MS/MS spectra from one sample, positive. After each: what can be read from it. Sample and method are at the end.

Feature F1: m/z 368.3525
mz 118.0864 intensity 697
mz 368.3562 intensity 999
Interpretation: No annotation. RT = 732 s

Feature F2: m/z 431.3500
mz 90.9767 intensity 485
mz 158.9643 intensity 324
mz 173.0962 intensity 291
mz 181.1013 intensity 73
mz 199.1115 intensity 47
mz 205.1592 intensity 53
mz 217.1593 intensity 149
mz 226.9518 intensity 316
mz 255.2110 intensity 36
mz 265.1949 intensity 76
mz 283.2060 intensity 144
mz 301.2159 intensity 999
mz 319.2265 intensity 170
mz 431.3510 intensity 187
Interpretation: Unassigned. RT = 737 s

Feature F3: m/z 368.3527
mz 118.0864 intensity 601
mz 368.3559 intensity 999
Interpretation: No annotation. RT = 738 s

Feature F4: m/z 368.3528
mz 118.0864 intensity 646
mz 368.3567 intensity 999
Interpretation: Not annotated. RT = 750 s

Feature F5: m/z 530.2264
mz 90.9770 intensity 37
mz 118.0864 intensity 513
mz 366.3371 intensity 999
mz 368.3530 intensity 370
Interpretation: Unassigned. RT = 751 s

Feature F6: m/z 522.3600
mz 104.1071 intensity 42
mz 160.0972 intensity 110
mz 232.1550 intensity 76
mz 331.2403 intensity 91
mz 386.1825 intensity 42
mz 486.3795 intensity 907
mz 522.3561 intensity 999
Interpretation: No annotation. RT = 763 s

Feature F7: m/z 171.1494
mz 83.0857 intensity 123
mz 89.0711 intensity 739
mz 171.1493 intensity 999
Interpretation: Likely formula C9H18N2O ([M+H]+, ion C9H19N2O+). Confidence 0.96. RT = 770 s.
Peaks: 83.0857 C6H11+ (C3H8N2O lost); 89.0711 C3H9N2O+ (C6H10 lost); 171.1493 C9H19N2O+ precursor

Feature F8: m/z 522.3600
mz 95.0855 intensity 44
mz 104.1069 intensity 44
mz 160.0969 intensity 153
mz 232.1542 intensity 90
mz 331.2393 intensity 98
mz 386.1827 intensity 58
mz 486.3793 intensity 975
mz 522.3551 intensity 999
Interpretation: Not annotated. RT = 774 s

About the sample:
Source given for the study: environmental samples
Acquired on: Q Exactive
Sample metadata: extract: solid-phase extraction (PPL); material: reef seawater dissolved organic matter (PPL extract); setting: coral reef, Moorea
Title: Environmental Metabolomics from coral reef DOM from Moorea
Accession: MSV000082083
